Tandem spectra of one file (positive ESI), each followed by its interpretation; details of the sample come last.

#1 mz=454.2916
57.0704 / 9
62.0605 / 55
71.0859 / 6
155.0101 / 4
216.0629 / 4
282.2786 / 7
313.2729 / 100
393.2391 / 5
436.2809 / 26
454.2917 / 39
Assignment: Level 3: LPE 16:0 | C21H44NO7P | [M+H]+. tR 15.8 min.
Peak assignments: 57.0704 = C4H9+ | 62.0605 = C2H8NO+ | 71.0859 = C5H11+ | 155.0101 = C3H8O5P+ | 216.0629 = C5H15NO6P+ | 282.2786 = C18H36NO+ | 313.2729 = C19H37O3+ | 393.2391 = C19H38O6P+ (loss of C2H7NO) | 436.2809 = C21H43NO6P+ (loss of H2O) | 454.2917 = C21H45NO7P+ precursor

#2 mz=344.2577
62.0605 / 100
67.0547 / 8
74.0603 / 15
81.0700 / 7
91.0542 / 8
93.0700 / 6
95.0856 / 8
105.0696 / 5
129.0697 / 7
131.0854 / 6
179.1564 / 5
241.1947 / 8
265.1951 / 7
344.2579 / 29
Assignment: [M+H]+ of NAE 20:6, C22H33NO2 (rule-based lipid annotation). tR 15.8 min.
Peak assignments: 62.0605 = C2H8NO+ | 67.0547 = C5H7+ | 74.0603 = C3H8NO+ | 81.0700 = C6H9+ | 91.0542 = C7H7+ | 93.0700 = C7H9+ | 95.0856 = C7H11+ | 105.0696 = C8H9+ | 129.0697 = C10H9+ | 131.0854 = C10H11+ | 241.1947 = C18H25+ | 265.1951 = C20H25+ (loss of C2H9NO2) | 344.2579 = C22H34NO2+ precursor

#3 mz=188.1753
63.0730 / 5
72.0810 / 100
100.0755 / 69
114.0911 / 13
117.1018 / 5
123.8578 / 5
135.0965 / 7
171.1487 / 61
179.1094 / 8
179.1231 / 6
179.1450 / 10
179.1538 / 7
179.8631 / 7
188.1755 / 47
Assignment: [M+H]+ of C9H21N3O. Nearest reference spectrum N1-Acetylspermidine, NCCCCNCCCNC(C)=O; the fit is partial, so an isomer is as likely. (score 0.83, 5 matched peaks). tR 15.8 min.
Peak assignments: 72.0810 = C4H10N+ | 100.0755 = C5H10NO+ (loss of C4H12N2) | 114.0911 = C6H12NO+ (loss of C3H10N2) | 117.1018 = C5H13N2O+ (loss of C4H9N) | 171.1487 = C9H19N2O+ (loss of NH3) | 188.1755 = C9H22N3O+ precursor

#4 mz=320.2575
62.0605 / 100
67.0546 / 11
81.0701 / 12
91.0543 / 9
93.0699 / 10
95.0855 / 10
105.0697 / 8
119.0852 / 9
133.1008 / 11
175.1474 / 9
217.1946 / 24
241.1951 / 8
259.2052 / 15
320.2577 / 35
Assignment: Level 3: NAE 18:4 | C20H33NO2 | [M+H]+. tR 15.8 min.
Peak assignments: 62.0605 = C2H8NO+ | 67.0546 = C5H7+ | 81.0701 = C6H9+ | 91.0543 = C7H7+ | 93.0699 = C7H9+ | 95.0855 = C7H11+ | 105.0697 = C8H9+ | 119.0852 = C9H11+ | 133.1008 = C10H13+ | 175.1474 = C13H19+ | 217.1946 = C16H25+ | 241.1951 = C18H25+ (loss of C2H9NO2) | 259.2052 = C18H27O+ (loss of C2H7NO) | 320.2577 = C20H34NO2+ precursor

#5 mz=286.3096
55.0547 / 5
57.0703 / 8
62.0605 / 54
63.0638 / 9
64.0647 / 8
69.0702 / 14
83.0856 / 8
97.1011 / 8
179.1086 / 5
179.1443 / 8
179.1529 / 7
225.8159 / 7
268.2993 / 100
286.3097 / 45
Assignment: Likely formula C18H39NO ([M+H]+, ion C18H40NO+). tR 15.8 min.
Peak assignments: 55.0547 = C4H7+ | 57.0703 = C4H9+ | 62.0605 = C2H8NO+ | 69.0702 = C5H9+ | 83.0856 = C6H11+ | 97.1011 = C7H13+ | 268.2993 = C18H38N+ (loss of H2O) | 286.3097 = C18H40NO+ precursor

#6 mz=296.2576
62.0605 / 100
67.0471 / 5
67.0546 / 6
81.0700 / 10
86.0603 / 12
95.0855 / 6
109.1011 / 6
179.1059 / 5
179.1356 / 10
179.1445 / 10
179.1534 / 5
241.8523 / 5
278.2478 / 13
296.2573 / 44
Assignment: Lipid: NAE 16:2 (C18H33NO2, [M+H]+). tR 15.8 min.
Peak assignments: 62.0605 = C2H8NO+ | 67.0546 = C5H7+ | 81.0700 = C6H9+ | 86.0603 = C4H8NO+ | 95.0855 = C7H11+ | 109.1011 = C8H13+ | 278.2478 = C18H32NO+ (loss of H2O) | 296.2573 = C18H34NO2+ precursor

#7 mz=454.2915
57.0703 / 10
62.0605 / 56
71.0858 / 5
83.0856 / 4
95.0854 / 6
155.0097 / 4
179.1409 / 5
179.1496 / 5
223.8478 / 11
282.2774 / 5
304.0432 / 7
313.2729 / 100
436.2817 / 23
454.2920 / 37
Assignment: Fragments are those of a lysophosphatidylethanolamine. Mass fits LPE 16:0, C21H44NO7P, as [M+H]+. The spectrum gives chain length, not branching or attachment site. tR 15.8 min.
Peak assignments: 57.0703 = C4H9+ | 62.0605 = C2H8NO+ | 71.0858 = C5H11+ | 83.0856 = C6H11+ | 95.0854 = C7H11+ | 155.0097 = C3H8O5P+ | 313.2729 = C19H37O3+ | 436.2817 = C21H43NO6P+ (loss of H2O) | 454.2920 = C21H45NO7P+ precursor

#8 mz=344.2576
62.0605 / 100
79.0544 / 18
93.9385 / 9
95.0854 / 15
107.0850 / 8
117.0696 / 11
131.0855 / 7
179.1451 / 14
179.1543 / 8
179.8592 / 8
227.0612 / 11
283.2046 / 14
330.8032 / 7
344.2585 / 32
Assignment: NAE 20:6, C22H33NO2, [M+H]+; N-acylethanolamine by its class-specific fragments. Double-bond position and branching are not determined. tR 15.8 min.
Peak assignments: 62.0605 = C2H8NO+ | 79.0544 = C6H7+ | 95.0854 = C7H11+ | 107.0850 = C8H11+ | 117.0696 = C9H9+ | 131.0855 = C10H11+ | 283.2046 = C20H27O+ (loss of C2H7NO) | 344.2585 = C22H34NO2+ precursor

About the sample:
Study design: Untargeted comparative metabolomics of C. elegans wild type and hacl-1 alpha-oxidation mutants, including citronellic acid supplementation and cyclopropane-lipid-deficient bacterial diet. These runs are pooled samples used for MS/MS acquisition.
Run type: pooled QC
Method: positive ionization, MS/MS, C18 HPLC-HRMS
Project: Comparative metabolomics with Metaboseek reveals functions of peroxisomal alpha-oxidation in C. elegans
